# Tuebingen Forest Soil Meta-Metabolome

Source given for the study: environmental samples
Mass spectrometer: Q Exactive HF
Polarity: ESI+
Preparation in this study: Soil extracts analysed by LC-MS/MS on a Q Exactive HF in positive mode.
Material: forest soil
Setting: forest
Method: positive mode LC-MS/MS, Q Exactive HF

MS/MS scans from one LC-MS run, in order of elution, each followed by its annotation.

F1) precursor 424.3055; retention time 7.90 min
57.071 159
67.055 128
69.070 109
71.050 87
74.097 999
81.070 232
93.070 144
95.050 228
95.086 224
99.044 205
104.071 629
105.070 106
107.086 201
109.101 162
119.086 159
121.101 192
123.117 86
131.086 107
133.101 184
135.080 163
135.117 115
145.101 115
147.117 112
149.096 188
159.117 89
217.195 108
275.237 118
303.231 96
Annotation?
The ion is C24H42NO5+. (p = 0.99).
Annotated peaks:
- 57.071: C4H9+
- 67.055: C5H7+
- 69.070: C5H9+
- 71.050: C4H7O+
- 81.070: C6H9+
- 93.070: C7H9+
- 95.050: C6H7O+
- 95.086: C7H11+
- 99.044: C5H7O2+
- 105.070: C8H9+
- 107.086: C8H11+
- 109.101: C8H13+
- 119.086: C9H11+
- 123.117: C9H15+
- 135.080: C9H11O+
- 217.195: C16H25+
- 275.237: C19H31O+

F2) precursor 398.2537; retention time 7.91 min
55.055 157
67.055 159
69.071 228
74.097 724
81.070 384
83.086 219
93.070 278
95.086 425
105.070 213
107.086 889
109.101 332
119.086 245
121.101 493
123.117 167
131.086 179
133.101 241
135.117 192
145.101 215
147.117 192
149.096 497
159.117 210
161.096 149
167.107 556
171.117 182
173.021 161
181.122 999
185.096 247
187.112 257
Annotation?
The ion is C21H36NO6+. (p = 0.97).
Annotated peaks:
- 55.055: C4H7+
- 67.055: C5H7+
- 69.071: C5H9+
- 81.070: C6H9+
- 83.086: C6H11+
- 93.070: C7H9+
- 95.086: C7H11+
- 105.070: C8H9+
- 107.086: C8H11+
- 109.101: C8H13+
- 119.086: C9H11+
- 123.117: C9H15+
- 161.096: C11H13O+
- 167.107: C10H15O2+
- 181.122: C11H17O2+
- 185.096: C13H13O+
- 187.112: C13H15O+

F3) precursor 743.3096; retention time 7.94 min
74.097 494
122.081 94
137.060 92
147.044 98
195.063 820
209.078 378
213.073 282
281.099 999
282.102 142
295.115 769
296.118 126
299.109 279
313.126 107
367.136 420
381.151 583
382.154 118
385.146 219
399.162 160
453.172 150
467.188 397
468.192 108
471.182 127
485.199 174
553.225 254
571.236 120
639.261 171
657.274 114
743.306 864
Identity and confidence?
Ion C33H52NaO17+, likely [M+Na]+ of C33H52O17; structure open. (p = 0.96).
Annotated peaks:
- 137.060: C8H9O2+
- 147.044: C9H7O2+
- 195.063: C8H12NaO4+
- 209.078: C9H14NaO4+
- 213.073: C8H14NaO5+
- 281.099: C12H18NaO6+
- 295.115: C13H20NaO6+
- 313.126: C13H22NaO7+
- 367.136: C16H24NaO8+
- 381.151: C17H26NaO8+
- 385.146: C16H26NaO9+
- 467.188: C21H32NaO10+
- 485.199: C21H34NaO11+
- 553.225: C25H38NaO12+
- 571.236: C25H40NaO13+
- 657.274: C29H46NaO15+ (loss of C4H6O2)
- 743.306: C33H52NaO17+ (precursor)
Structure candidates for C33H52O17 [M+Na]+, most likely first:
- COC(=O)CC(C)OC(=O)CC(C)OC(=O)CC(C)OC(=O)CC(C)OC(=O)CC(C)OC(=O)CC(C)OC(=O)CC(C)OC(=O)CC(C)O (in silico) (0.16)
- something else (0.84)

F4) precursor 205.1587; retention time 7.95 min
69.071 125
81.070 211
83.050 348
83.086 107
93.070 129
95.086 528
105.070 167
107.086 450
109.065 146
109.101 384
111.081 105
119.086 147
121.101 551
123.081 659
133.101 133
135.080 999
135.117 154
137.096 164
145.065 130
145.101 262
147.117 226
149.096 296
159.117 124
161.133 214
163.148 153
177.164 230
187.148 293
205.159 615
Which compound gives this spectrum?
The ion is C14H21O+. (p = 1.00).
Annotated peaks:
- 69.071: C5H9+
- 81.070: C6H9+
- 83.050: C5H7O+
- 83.086: C6H11+
- 93.070: C7H9+
- 95.086: C7H11+
- 105.070: C8H9+
- 107.086: C8H11+ (loss of C6H10O)
- 109.065: C7H9O+ (loss of C7H12)
- 109.101: C8H13+ (loss of C6H8O)
- 111.081: C7H11O+ (loss of C7H10)
- 119.086: C9H11+ (loss of C5H10O)
- 123.081: C8H11O+ (loss of C6H10)
- 135.080: C9H11O+ (loss of C5H10)
- 137.096: C9H13O+ (loss of C5H8)
- 161.133: C12H17+ (loss of C2H4O)
- 163.148: C12H19+ (loss of C2H2O)
- 177.164: C13H21+ (loss of CO)
- 187.148: C14H19+ (loss of H2O)
- 205.159: C14H21O+ (precursor)

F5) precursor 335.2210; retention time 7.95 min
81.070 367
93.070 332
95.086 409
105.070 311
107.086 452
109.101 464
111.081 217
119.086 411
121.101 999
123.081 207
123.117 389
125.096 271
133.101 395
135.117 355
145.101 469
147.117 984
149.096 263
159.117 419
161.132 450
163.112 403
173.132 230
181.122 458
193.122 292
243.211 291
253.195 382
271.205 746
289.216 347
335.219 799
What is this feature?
[M+H]+ of C20H30O4; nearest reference C=CC1(C)CC(O)C2(CCC3C(C)(C(=O)O)CCCC3(C)C2=O)C1, or a close isomer.
Annotated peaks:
- 105.070: C8H9+
- 107.086: C8H11+
- 109.101: C8H13+
- 119.086: C9H11+
- 123.081: C8H11O+
- 123.117: C9H15+
- 125.096: C8H13O+
- 161.132: C12H17+
- 163.112: C11H15O+
- 193.122: C12H17O2+
- 243.211: C18H27+ (loss of C2H4O4)
- 253.195: C19H25+ (loss of CH6O4)
- 271.205: C19H27O+ (loss of CH2O2 + H2O)
- 289.216: C19H29O2+ (loss of CH2O2)
- 335.219: C20H31O4+ (precursor)

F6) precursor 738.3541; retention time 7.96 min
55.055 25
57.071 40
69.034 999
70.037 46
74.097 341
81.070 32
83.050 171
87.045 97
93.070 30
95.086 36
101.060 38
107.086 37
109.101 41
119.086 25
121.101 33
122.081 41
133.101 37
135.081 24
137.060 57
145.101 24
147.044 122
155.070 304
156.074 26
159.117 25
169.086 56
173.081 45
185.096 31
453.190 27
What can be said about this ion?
The ion is C33H56NO17+. This ion alone may not settle the call. (p = 0.93).
Annotated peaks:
- 69.034: C4H5O+
- 83.050: C5H7O+
- 87.045: C4H7O2+
- 109.101: C8H13+
- 137.060: C8H9O2+
- 147.044: C9H7O2+
- 155.070: C8H11O3+
- 169.086: C9H13O3+
- 173.081: C8H13O4+

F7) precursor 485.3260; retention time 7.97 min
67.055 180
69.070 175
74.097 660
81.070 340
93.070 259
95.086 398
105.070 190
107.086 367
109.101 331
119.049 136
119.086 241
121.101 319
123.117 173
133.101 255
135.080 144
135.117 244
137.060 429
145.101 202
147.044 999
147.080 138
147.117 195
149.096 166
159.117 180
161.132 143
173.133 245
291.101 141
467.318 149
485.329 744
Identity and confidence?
The ion is C30H45O5+. (p = 0.99).
Annotated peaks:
- 67.055: C5H7+
- 69.070: C5H9+
- 81.070: C6H9+
- 93.070: C7H9+
- 95.086: C7H11+
- 105.070: C8H9+
- 107.086: C8H11+
- 109.101: C8H13+
- 119.049: C8H7O+
- 119.086: C9H11+
- 123.117: C9H15+
- 135.080: C9H11O+
- 137.060: C8H9O2+
- 147.044: C9H7O2+
- 161.132: C12H17+
- 485.329: C30H45O5+ (precursor)

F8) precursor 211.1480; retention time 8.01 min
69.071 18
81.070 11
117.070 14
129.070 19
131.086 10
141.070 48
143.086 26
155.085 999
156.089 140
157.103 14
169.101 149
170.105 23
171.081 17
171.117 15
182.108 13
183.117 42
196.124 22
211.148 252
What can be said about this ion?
The ion is C16H19+. (p = 0.99).
Annotated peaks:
- 141.070: C11H9+ (loss of C5H10)
- 155.085: C12H11+ (loss of C4H8)
- 169.101: C13H13+ (loss of C3H6)
- 183.117: C14H15+ (loss of C2H4)
- 211.148: C16H19+ (precursor)

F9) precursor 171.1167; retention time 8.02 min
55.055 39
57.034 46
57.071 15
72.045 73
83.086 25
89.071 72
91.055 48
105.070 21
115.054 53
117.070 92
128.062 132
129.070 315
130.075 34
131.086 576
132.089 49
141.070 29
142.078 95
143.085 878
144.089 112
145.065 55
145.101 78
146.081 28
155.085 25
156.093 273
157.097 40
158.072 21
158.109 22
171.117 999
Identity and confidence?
The ion is C13H15+. (p = 0.98).
Annotated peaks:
- 55.055: C4H7+
- 91.055: C7H7+ (loss of C6H8)
- 115.054: C9H7+ (loss of C4H8)
- 117.070: C9H9+ (loss of C4H6)
- 128.062: C10H8+•
- 129.070: C10H9+ (loss of C3H6)
- 142.078: C11H10+•
- 143.085: C11H11+ (loss of C2H4)
- 156.093: C12H12+•

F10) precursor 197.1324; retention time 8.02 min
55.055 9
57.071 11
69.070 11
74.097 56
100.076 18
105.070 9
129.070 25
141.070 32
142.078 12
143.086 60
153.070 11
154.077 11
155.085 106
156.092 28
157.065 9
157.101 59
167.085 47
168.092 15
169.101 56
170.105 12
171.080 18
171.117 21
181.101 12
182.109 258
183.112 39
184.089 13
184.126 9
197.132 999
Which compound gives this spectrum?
The ion is C15H17+. (p = 0.96).
Annotated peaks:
- 57.071: C4H9+
- 69.070: C5H9+
- 129.070: C10H9+ (loss of C5H8)
- 141.070: C11H9+ (loss of C4H8)
- 143.086: C11H11+ (loss of C4H6)
- 153.070: C12H9+ (loss of C3H8)
- 155.085: C12H11+ (loss of C3H6)
- 167.085: C13H11+ (loss of C2H6)
- 169.101: C13H13+ (loss of C2H4)
- 181.101: C14H13+ (loss of CH4)
- 182.109: C14H14+•
- 197.132: C15H17+ (precursor)

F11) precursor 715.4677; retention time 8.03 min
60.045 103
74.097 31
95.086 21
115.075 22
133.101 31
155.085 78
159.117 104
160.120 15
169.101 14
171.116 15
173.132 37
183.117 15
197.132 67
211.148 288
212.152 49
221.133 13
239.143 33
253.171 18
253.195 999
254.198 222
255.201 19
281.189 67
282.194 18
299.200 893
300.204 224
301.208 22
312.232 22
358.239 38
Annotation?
The ion is C44H63N2O6+. (p = 0.93).
Annotated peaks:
- 60.045: C2H6NO+
- 155.085: C12H11+
- 197.132: C15H17+
- 211.148: C16H19+
- 253.195: C19H25+
- 281.189: C20H25O+
- 299.200: C20H27O2+
Structure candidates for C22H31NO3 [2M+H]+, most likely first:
- CC(=O)NC1CC2C(C)(C(=O)O)CCCC2(C)c2ccc(C(C)C)cc21 (in silico) (0.21)
- something else (0.79)

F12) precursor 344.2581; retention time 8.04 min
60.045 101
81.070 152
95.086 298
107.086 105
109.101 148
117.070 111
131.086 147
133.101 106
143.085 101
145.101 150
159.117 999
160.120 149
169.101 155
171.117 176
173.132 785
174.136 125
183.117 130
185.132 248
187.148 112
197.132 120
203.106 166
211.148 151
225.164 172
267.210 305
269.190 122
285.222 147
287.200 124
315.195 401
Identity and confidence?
Ion C22H34NO2+, likely [M+H]+ of C22H33NO2; structure open. (p = 0.95).
Annotated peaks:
- 60.045: C2H6NO+
- 81.070: C6H9+
- 95.086: C7H11+
- 107.086: C8H11+
- 109.101: C8H13+
- 117.070: C9H9+
- 143.085: C11H11+
- 169.101: C13H13+
- 183.117: C14H15+
- 185.132: C14H17+
- 187.148: C14H19+
- 197.132: C15H17+
- 203.106: C13H15O2+
- 211.148: C16H19+
- 225.164: C17H21+
- 267.210: C20H27+ (loss of C2H7NO2)
- 269.190: C19H25O+ (loss of C3H9NO)
- 285.222: C20H29O+ (loss of C2H5NO)
- 287.200: C19H27O2+ (loss of C3H7N)
